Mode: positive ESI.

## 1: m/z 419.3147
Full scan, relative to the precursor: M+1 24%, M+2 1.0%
57.0702 (0.572) = C4H9+, 59.0606 (0.024), 71.0856 (0.996) = C5H11+, 85.1012 (0.509) = C6H13+, 149.0233 (1.000) = C8H5O3+
Result: The ion is best explained as C26H43O4+. RT = 2536 s

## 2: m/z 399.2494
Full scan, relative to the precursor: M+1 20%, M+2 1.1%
55.0545 (0.423) = C4H7+, 57.0702 (1.000) = C4H9+, 59.0606 (0.264), 83.0854 (0.234) = C6H11+, 97.0283 (0.069), 98.9842 (0.193) = H4O4P+, 101.0961 (0.437) = C6H13O+, 124.9999 (0.047) = C2H6O4P+, 136.0622 (0.122), 143.0104 (0.138) = C2H8O5P+, 199.0732 (0.164) = C6H16O5P+, 279.1756 (0.036), 296.2949 (0.221), 363.9109 (0.038)
Result: Level 3: C18H39O7P | [M+H]+ | Tri(butoxyethyl)phosphate or isomer | CCCCOCCOP(=O)(OCCOCCCC)OCCOCCCC. Class: Organic acids and derivatives / Organic phosphoric acids and derivatives. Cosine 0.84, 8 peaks. RT = 2532 s

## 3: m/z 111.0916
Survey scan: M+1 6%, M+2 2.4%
55.0182 (0.010), 55.0545 (0.022) = C4H7+ (C2H4N2 lost), 68.0496 (0.037) = C4H6N+ (C2H5N lost), 68.9972 (0.074), 69.0700 (0.064) = C5H9+ (CH2N2 lost), 70.0652 (0.131) = C4H8N+ (C2H3N lost), 83.0603 (0.006) = C4H7N2+ (C2H4 lost), 93.0699 (0.008), 96.0681 (0.009), 111.0917 (1.000) = precursor
Result: Composition C6H11N2+; not identified further. RT = 2540 s

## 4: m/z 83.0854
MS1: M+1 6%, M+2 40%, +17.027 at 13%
53.0025 (0.034), 53.0389 (0.027), 55.0545 (1.000) = C4H7+ (C2H4 lost), 83.0855 (0.090) = precursor
Result: Composition C6H11+; not identified further. RT = 2533 s

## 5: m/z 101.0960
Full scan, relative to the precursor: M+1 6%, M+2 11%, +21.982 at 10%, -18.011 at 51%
53.0025 (0.061), 55.0546 (0.270) = C4H7+ (C2H6O lost), 57.0702 (1.000) = C4H9+ (C2H4O lost), 59.0494 (0.042) = C3H7O+ (C3H6 lost), 59.0606 (0.086), 60.0446 (0.089)
Result: Ion C6H13O+, likely [M+H]+ of C6H12O; structure open. Likely class: Organooxygen compounds. RT = 2536 s.
Chance of each structure: n-Butyl vinyl ether, C=COCCCC as [M+H]+ (0.16) | 2-Butoxyethanol, CCCCOCCO as [M+H-H2O]+ (0.04) | 1-ethenoxy-2-methylpropane, C=COCC(C)C as [M+H]+ (0.04) | 3-methylpentanal, CCC(C)CC=O as [M+H]+ (0.03) | 3,3-Dimethylbutyraldehyde, CC(C)(C)CC=O as [M+H]+ (0.03) | other (0.70)

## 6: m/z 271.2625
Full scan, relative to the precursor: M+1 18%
55.0546 (0.334) = C4H7+, 57.0702 (1.000) = C4H9+, 69.0700 (0.532) = C5H9+, 71.0856 (0.524) = C5H11+, 83.0855 (0.506) = C6H11+ (C11H24O2 lost), 95.0854 (0.433) = C7H11+ (C10H24O2 lost), 97.1012 (0.405) = C7H13+ (C10H22O2 lost), 103.0753 (0.399) = C5H11O2+ (C12H24 lost), 171.1170 (0.365), 183.1171 (0.423), 197.1326 (0.457), 211.1480 (0.173), 253.1946 (0.552), 271.2632 (0.328) = precursor
Result: Ion C17H35O2+, likely [M+H]+ of C17H34O2; structure open. RT = 2536 s

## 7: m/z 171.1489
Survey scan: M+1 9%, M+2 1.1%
55.0546 (0.059) = C4H7+ (C5H12N2O lost), 72.0444 (0.654) = C3H6NO+ (C6H13N lost), 83.0855 (0.201) = C6H11+ (C3H8N2O lost), 89.0709 (0.917) = C3H9N2O+ (C6H10 lost), 111.0917 (0.047) = C6H11N2+ (C3H8O lost), 112.0950 (0.085), 171.1492 (1.000) = precursor
Result: Ion C9H19N2O+, likely [M+H]+ of C9H18N2O; structure open. RT = 2538 s.
Chance of each structure for C9H18N2O [M+H]+: 3-Cyclohexyl-1,1-dimethylurea, CN(C)C(=O)NC1CCCCC1 (0.28) | other (0.72)

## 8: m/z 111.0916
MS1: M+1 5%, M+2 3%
53.0025 (0.007), 55.0181 (0.011), 55.0545 (0.043) = C4H7+ (C2H4N2 lost), 68.0496 (0.037) = C4H6N+ (C2H5N lost), 68.9972 (0.074), 69.0699 (0.146) = C5H9+ (CH2N2 lost), 70.0652 (0.156) = C4H8N+ (C2H3N lost), 83.0854 (0.011), 93.0699 (0.013), 111.0916 (1.000) = precursor
Result: Composition C6H11N2+; not identified further. RT = 2533 s

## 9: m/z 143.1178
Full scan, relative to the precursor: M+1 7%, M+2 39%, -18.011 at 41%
55.0545 (0.024) = C4H7+ (C3H8N2O lost), 57.0701 (0.009) = C4H9+ (C3H6N2O lost), 59.0606 (0.057) = C2H7N2+ (C5H8O lost), 71.0604 (0.050) = C3H7N2+ (C4H8O lost), 72.0808 (0.047) = C4H10N+ (C3H5NO lost), 83.0854 (0.015) = C6H11+ (CH4N2O lost), 84.0808 (0.036) = C5H10N+ (C2H5NO lost), 85.0647 (0.022) = C5H9O+ (C2H6N2 lost), 86.0963 (0.022) = C5H12N+ (C2H3NO lost), 96.0807 (0.038) = C6H10N+ (CH5NO lost), 97.1011 (0.016), 102.0913 (0.027) = C5H12NO+ (C2H3N lost), 125.1073 (0.221) = C7H13N2+ (H2O lost), 143.1179 (1.000) = precursor
Result: Composition C7H15N2O+; not identified further. RT = 2538 s

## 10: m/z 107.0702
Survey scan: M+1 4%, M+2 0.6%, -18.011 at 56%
53.9588 (0.023), 63.0442 (0.142) = C2H7O2+ (C2H4O lost), 66.8899 (0.025), 70.0001 (0.030), 89.0597 (1.000) = C4H9O2+ (H2O lost)
Result: Ion C4H11O3+, likely [M+H]+ of C4H10O3; structure open. RT = 2538 s.
Chance of each structure for C4H10O3 [M+H]+: Diethylene glycol, OCCOCCO (0.39) | 1,2,4-Butanetriol, OCCC(O)CO (0.17) | 1-Deoxy-threitol, CC(O)C(O)CO (0.06) | other (0.38)

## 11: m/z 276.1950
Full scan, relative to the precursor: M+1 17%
57.0702 (0.458) = C4H9+, 71.0856 (0.028), 85.1011 (0.023), 136.0759 (0.024), 161.0960 (0.024), 164.0705 (0.613) = C9H10NO2+ (C8H16 lost), 177.1272 (0.038), 220.1331 (1.000) = C13H18NO2+ (C4H8 lost), 233.1898 (0.121) = C16H25O+ (HNCO lost), 234.1850 (0.770) = C15H24NO+ (C2H2O lost), 276.1951 (0.256) = precursor
Result: Composition C17H26NO2+; not identified further. RT = 2532 s

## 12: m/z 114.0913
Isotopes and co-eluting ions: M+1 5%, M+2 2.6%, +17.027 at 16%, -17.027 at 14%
55.0545 (0.009) = C4H7+ (C2H5NO lost), 58.0654 (0.026) = C3H8N+ (C3H4O lost), 68.0495 (0.005) = C4H6N+ (C2H6O lost), 69.0700 (0.040) = C5H9+ (CH3NO lost), 70.0652 (0.018) = C4H8N+ (C2H4O lost), 71.0685 (0.009), 72.0808 (0.130) = C4H10N+ (C2H2O lost), 79.0542 (0.050) = C6H7+ (H2O + NH3 lost), 86.0600 (0.049) = C4H8NO+ (C2H4 lost), 86.0963 (0.015) = C5H12N+ (CO lost), 96.0807 (0.043) = C6H10N+ (H2O lost), 97.0649 (0.019) = C6H9O+ (NH3 lost), 97.0841 (0.009), 114.0913 (1.000) = precursor
Result: Composition C6H12NO+; not identified further. RT = 2536 s

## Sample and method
Species: Mus musculus
Instrument: Thermo Exactive Plus Orbitrap
This injection: material: bone marrow-derived macrophages; treatment: LPS; method: HILIC, positive mode; time: 9 h; genotype: wild type; chromatography: HILIC; XBridge BEH Amide (150 x 2.1mm, 2.5um)
Study: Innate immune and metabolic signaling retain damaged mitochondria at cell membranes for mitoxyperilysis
